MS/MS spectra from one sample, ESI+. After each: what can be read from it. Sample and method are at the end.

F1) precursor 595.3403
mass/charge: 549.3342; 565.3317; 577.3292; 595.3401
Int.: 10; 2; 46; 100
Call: The ion is best explained as C39H47O5+. Retention time: 15.0 min.
Peak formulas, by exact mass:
  m/z 595.3401 C39H47O5+ precursor
  m/z 577.3292 C39H45O4+
  m/z 565.3317 C38H45O4+
  m/z 549.3342 C38H45O3+

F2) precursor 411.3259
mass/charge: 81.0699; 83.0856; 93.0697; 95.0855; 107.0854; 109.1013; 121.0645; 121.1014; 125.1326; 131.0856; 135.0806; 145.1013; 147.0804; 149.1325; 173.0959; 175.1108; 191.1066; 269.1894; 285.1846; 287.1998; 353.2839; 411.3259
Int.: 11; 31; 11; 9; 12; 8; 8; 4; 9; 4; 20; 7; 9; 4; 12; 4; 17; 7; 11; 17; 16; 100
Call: C28H43O2+; most likely C28H42O2 as [M+H]+. No structure assigned. Class: Steroids and steroid derivatives. Estimated probability 0.78. Retention time: 15.1 min.
Peak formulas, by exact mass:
  m/z 411.3259 C28H43O2+ precursor
  m/z 353.2839 C25H37O+
  m/z 287.1998 C19H27O2+
  m/z 285.1846 C19H25O2+
  m/z 269.1894 C19H25O+
  m/z 191.1066 C12H15O2+
  m/z 173.0959 C12H13O+
  m/z 149.1325 C11H17+
  m/z 147.0804 C10H11O+
  m/z 145.1013 C11H13+
  m/z 135.0806 C9H11O+
  m/z 131.0856 C10H11+
  m/z 125.1326 C9H17+
  m/z 121.1014 C9H13+
  m/z 121.0645 C8H9O+
  m/z 109.1013 C8H13+
  m/z 107.0854 C8H11+
  m/z 95.0855 C7H11+
  m/z 93.0697 C7H9+
  m/z 83.0856 C6H11+
  m/z 81.0699 C6H9+
Chance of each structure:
  CC(C)C(C)C=CC(C)C1CCC2C3=C(CCC21C)C1(C)CCC(O)CC1=CC3=O as [M+H]+ (0.18)
  CC(C)C(C)C=CC(C)C1CCC2C3=CC=C4CC(O)CCC4(C)C3C(=O)CC21C as [M+H]+ (0.06)
  Ergosterol peroxide, CC(C)C(C)C=CC(C)C1CCC2C1(C)CCC1C23C=CC2(CC(O)CCC12C)OO3 as [M+H-H2O]+ (0.04)
  CC(C)C(C)C=CC(C)C1CCC2C3=CC(=O)C4(O)CC=CCC4(C)C3CCC21C as [M+H]+ (0.03)
  not listed (0.69)

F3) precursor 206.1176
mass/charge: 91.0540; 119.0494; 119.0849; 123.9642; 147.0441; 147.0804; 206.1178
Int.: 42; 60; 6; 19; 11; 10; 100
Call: Ion formula C12H16NO2+; adduct and structure open. Estimated probability 1.00. Retention time: 15.4 min.
Peak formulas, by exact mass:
  m/z 206.1178 C12H16NO2+ precursor
  m/z 147.0804 C10H11O+
  m/z 147.0441 C9H7O2+
  m/z 119.0849 C9H11+
  m/z 119.0494 C8H7O+
  m/z 91.0540 C7H7+

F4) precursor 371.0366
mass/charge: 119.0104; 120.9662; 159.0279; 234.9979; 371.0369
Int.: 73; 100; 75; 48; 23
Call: [M+Na]+ of Inosine-5'-monophosphate (C10H13N4O8P); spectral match. O=P(O)(O)OCC1OC(n2cnc3c(O)ncnc32)C(O)C1O. Retention time: 15.6 min.
Peak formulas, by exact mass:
  m/z 371.0369 C10H13N4NaO8P+ precursor
  m/z 119.0104 C5H4NaO2+

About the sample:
Source: Ampelomyces
Instrument: Q Exactive
Preparation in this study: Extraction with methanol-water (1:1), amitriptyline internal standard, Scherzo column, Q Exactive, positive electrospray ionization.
Run details: time: 1 month; material: fungal Mycelia; extract: methanol-water (1:1); method: Scherzo column, positive ESI, Q Exactive
Study: Tomato Endophyte Positive Mode
